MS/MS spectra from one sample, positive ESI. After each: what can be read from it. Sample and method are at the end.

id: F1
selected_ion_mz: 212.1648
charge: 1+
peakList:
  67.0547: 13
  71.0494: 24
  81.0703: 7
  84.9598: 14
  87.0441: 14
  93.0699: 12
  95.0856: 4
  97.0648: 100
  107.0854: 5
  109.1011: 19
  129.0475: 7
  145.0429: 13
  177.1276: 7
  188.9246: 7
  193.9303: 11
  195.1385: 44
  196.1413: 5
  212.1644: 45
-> Composition C12H22NO2+; not identified further. (p = 1.00). Observed at 112 s.
Assigned peaks: 67.0547 = C5H7+ (C7H15NO2 lost) | 71.0494 = C4H7O+ (C8H15NO lost) | 81.0703 = C6H9+ (C6H13NO2 lost) | 87.0441 = C4H7O2+ (C8H15N lost) | 93.0699 = C7H9+ (C5H13NO2 lost) | 95.0856 = C7H11+ (C5H11NO2 lost) | 97.0648 = C6H9O+ (C6H13NO lost) | 107.0854 = C8H11+ (C4H11NO2 lost) | 109.1011 = C8H13+ (C4H9NO2 lost) | 177.1276 = C12H17O+ (H2O + NH3 lost) | 195.1385 = C12H19O2+ (NH3 lost) | 212.1644 = C12H22NO2+ precursor

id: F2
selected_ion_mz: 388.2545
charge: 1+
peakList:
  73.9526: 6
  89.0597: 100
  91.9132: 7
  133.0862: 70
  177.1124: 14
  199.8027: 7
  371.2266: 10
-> [M+NH4]+ of C16H34O9: Octaethylene glycol, OCCOCCOCCOCCOCCOCCOCCOCCO, or an isomer much like it. Class: Organooxygen compounds. (p = 0.92). Observed at 113 s.
Assigned peaks: 89.0597 = C4H9O2+ | 133.0862 = C6H13O3+ | 177.1124 = C8H17O4+ | 371.2266 = C16H35O9+ (NH3 lost)
Candidates for C16H34O9 [M+NH4]+, with the chance of each: Octaethylene glycol, OCCOCCOCCOCCOCCOCCOCCOCCO 0.45 | other 0.55

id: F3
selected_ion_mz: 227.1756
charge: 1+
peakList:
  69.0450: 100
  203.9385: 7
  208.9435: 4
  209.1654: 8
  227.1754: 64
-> Composition C12H23N2O2+; not identified further. (p = 0.96). Observed at 113 s.
Assigned peaks: 69.0450 = C3H5N2+ (C9H18O2 lost) | 209.1654 = C12H21N2O+ (H2O lost) | 227.1754 = C12H23N2O2+ precursor

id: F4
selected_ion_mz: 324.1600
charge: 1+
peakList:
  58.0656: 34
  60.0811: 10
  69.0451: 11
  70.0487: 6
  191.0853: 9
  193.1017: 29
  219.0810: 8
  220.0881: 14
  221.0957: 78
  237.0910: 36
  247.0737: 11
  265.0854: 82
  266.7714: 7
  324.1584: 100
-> Composition C20H22NO3+; not identified further. (p = 1.00). Observed at 118 s.
Assigned peaks: 58.0656 = C3H8N+ | 60.0811 = C3H10N+ | 191.0853 = C15H11+ (C5H11NO3 lost) | 193.1017 = C15H13+ (C5H9NO3 lost) | 219.0810 = C16H11O+ (C4H11NO2 lost) | 220.0881 = C16H12O+• | 221.0957 = C16H13O+ (C4H9NO2 lost) | 237.0910 = C16H13O2+ (C4H9NO lost) | 265.0854 = C17H13O3+ (C3H9N lost) | 324.1584 = C20H22NO3+ precursor

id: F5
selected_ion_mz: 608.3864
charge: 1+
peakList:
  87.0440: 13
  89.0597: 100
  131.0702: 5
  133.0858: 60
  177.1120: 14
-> Level 3: C26H54O14 | [M+NH4]+ | HO-PEG13-OH or isomer | O(CCOCCO)CCOCCOCCOCCOCCOCCOCCOCCOCCOCCOCCO. Observed at 121 s.
Assigned peaks: 87.0440 = C4H7O2+ | 89.0597 = C4H9O2+ | 133.0858 = C6H13O3+ | 177.1120 = C8H17O4+

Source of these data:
Instrument: Q Exactive
Sample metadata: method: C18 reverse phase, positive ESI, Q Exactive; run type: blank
Data set: ABX 3D Mouse Plates 17-21
MassIVE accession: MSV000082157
